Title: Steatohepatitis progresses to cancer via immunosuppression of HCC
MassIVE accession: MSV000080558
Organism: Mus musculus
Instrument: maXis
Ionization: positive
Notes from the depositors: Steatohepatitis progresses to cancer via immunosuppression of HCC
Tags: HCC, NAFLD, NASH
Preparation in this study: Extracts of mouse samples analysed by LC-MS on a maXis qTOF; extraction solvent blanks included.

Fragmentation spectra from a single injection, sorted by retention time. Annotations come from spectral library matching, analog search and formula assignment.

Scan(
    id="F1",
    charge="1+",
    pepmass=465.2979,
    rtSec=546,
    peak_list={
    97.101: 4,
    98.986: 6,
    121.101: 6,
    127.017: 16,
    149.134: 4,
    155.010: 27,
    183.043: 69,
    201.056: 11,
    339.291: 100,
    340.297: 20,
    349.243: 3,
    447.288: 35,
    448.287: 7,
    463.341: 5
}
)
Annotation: C23H46O7P+; most likely C23H45O7P as [M+H]+. No structure assigned. Confidence 0.97.
Structure candidates for C23H45O7P [M+H]+, most likely first: CCCCCCCCC=CCCCCCCCC(=O)OCC(O)COP(=O)(O)OCC (0.50); CCCCCCCCC=CCCCCCCCC(=O)OCC(O)COP(=O)(OC)OC (0.18); not listed (0.32)
Peak assignments: m/z 447.288 C23H44O6P+ loss of H2O; m/z 339.291 C21H39O3+ loss of C2H7O4P; m/z 183.043 C5H12O5P+; m/z 155.010 C3H8O5P+; m/z 121.101 C9H13+; m/z 98.986 H4O4P+; m/z 97.101 C7H13+

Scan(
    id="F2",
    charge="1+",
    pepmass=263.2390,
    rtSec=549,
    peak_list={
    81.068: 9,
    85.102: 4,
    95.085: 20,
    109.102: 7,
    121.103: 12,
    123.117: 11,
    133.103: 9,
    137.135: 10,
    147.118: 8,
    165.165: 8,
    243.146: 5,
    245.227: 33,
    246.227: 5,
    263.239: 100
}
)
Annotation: The ion is C18H31O+. Possibly formed in the source. Confidence 1.00.
Peak assignments: m/z 263.239 C18H31O+ (precursor); m/z 245.227 C18H29+ loss of H2O; m/z 165.165 C12H21+ loss of C6H10O; m/z 147.118 C11H15+ loss of C7H16O; m/z 137.135 C10H17+ loss of C8H14O; m/z 133.103 C10H13+ loss of C8H18O; m/z 123.117 C9H15+ loss of C9H16O; m/z 121.103 C9H13+ loss of C9H18O; m/z 109.102 C8H13+ loss of C10H18O; m/z 95.085 C7H11+ loss of C11H20O; m/z 85.102 C6H13+ loss of C12H18O

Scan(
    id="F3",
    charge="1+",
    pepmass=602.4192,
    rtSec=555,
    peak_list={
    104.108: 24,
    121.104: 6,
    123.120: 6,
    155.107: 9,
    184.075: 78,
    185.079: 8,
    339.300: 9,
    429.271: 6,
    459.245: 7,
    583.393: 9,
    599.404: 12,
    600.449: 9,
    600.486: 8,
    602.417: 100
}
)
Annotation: [M+H]+ of LPC 24:3, C32H60NO7P (rule-based lipid annotation). Double-bond position and branching are not determined.
Peak assignments: m/z 602.417 C32H61NO7P+ (precursor); m/z 155.107 C9H15O2+; m/z 121.104 C9H13+; m/z 104.108 C5H14NO+

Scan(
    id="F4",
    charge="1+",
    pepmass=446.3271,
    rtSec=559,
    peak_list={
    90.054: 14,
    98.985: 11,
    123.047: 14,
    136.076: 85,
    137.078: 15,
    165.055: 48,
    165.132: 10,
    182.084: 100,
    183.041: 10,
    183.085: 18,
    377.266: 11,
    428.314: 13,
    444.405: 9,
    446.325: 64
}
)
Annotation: Level 3: C27H43NO4 | [M+H]+ | FA 18:1 amide of tyrosine or isomer. Double-bond position and branching are not determined.
Peak assignments: m/z 446.325 C27H44NO4+ (precursor); m/z 182.084 C9H12NO3+; m/z 165.055 C9H9O3+; m/z 136.076 C8H10NO+

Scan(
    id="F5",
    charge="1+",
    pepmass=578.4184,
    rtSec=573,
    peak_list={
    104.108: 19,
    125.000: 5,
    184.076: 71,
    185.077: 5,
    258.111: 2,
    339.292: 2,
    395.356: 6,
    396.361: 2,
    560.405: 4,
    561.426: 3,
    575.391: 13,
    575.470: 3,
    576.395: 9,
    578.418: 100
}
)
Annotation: Fragments are those of a lysophosphatidylcholine. Mass fits LPC 22:1, C30H60NO7P, as [M+H]+.
Peak assignments: m/z 578.418 C30H61NO7P+ (precursor); m/z 395.356 C25H47O3+ loss of C5H14NO4P; m/z 125.000 C2H6O4P+; m/z 104.108 C5H14NO+

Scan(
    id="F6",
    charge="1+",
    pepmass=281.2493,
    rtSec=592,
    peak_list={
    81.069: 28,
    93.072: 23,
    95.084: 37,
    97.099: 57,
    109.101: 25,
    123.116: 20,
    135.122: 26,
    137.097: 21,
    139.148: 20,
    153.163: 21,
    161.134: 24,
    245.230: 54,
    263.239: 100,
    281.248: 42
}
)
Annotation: The ion is C18H33O2+. Confidence 1.00.
Peak assignments: m/z 281.248 C18H33O2+ (precursor); m/z 263.239 C18H31O+ loss of H2O; m/z 245.230 C18H29+ loss of 2 H2O; m/z 139.148 C10H19+ loss of C8H14O2; m/z 137.097 C9H13O+ loss of C9H20O; m/z 109.101 C8H13+ loss of C10H20O2; m/z 95.084 C7H11+ loss of C11H22O2; m/z 93.072 C7H9+ loss of C11H24O2

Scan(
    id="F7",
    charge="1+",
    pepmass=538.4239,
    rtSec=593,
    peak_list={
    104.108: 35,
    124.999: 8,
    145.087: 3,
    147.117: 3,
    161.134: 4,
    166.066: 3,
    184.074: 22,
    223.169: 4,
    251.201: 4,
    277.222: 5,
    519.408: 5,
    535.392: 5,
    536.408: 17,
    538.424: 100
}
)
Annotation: C28H61NO6P+; most likely C28H60NO6P as [M+H]+. No structure assigned. Confidence 0.92.
Peak assignments: m/z 538.424 C28H61NO6P+ (precursor); m/z 251.201 C16H27O2+; m/z 223.169 C14H23O2+; m/z 184.074 C5H15NO4P+; m/z 161.134 C12H17+; m/z 147.117 C11H15+; m/z 145.087 C7H13O3+; m/z 104.108 C5H14NO+

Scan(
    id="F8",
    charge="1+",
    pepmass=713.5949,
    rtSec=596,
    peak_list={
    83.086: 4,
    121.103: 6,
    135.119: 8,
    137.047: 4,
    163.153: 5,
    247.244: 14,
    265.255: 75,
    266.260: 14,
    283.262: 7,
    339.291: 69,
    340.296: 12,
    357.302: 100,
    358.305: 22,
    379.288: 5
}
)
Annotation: The ion is C42H81O8+. Class: Glycerolipids. Confidence 0.99.
Peak assignments: m/z 379.288 C23H39O4+; m/z 357.302 C21H41O4+; m/z 339.291 C21H39O3+; m/z 283.262 C18H35O2+; m/z 265.255 C18H33O+; m/z 247.244 C18H31+; m/z 137.047 C4H9O5+; m/z 135.119 C10H15+; m/z 121.103 C9H13+; m/z 83.086 C6H11+

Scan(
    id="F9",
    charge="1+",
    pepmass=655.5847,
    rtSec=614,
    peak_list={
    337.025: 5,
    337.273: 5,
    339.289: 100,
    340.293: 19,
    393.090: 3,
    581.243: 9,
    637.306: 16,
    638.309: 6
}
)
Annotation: The ion is C38H80NaO6+. Confidence 0.94.

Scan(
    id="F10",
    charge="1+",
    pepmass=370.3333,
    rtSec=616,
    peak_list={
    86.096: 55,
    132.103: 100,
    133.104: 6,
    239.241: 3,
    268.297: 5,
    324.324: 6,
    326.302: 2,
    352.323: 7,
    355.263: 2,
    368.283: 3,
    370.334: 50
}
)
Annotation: C22H44NO3+; most likely C22H43NO3 as [M+H]+. No structure assigned. Class: Carboxylic acids and derivatives. Confidence 0.96.
Structure candidates for C22H43NO3 [M+H]+, most likely first: Leu-C16:0, CCCCCCCCCCCCCCCC(=O)NC(CC(C)C)C(=O)O (0.39); N-Palmitoyl isoleucine, CCCCCCCCCCCCCCCC(=O)NC(C(=O)O)C(C)CC (0.15); not listed (0.46)
Peak assignments: m/z 370.334 C22H44NO3+ (precursor); m/z 352.323 C22H42NO2+ loss of H2O; m/z 132.103 C6H14NO2+; m/z 86.096 C5H12N+

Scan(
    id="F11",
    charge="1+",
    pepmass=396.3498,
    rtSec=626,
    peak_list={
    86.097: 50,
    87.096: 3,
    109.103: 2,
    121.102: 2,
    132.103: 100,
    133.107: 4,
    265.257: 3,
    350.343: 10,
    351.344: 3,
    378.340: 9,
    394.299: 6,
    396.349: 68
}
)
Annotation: [M+H]+ of C24H45NO3. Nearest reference: FA 18:1 amide of leucine; the fit is partial. The chain is known only by its carbons and double bonds.
Peak assignments: m/z 396.349 C24H46NO3+ (precursor); m/z 350.343 C23H44NO+ loss of CH2O2; m/z 132.103 C6H14NO2+; m/z 121.102 C9H13+; m/z 109.103 C8H13+; m/z 86.097 C5H12N+

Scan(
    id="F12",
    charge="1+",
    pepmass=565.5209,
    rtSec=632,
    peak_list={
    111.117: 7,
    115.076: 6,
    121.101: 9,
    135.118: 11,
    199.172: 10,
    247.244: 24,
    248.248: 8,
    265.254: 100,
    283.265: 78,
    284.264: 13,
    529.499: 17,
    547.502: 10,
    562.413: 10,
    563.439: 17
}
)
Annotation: The ion is C36H69O4+. Class: Fatty Acyls. Confidence 1.00.
Peak assignments: m/z 529.499 C36H65O2+ loss of 2 H2O; m/z 283.265 C18H35O2+; m/z 265.254 C18H33O+; m/z 247.244 C18H31+; m/z 199.172 C12H23O2+; m/z 135.118 C10H15+; m/z 121.101 C9H13+; m/z 115.076 C6H11O2+; m/z 111.117 C8H15+
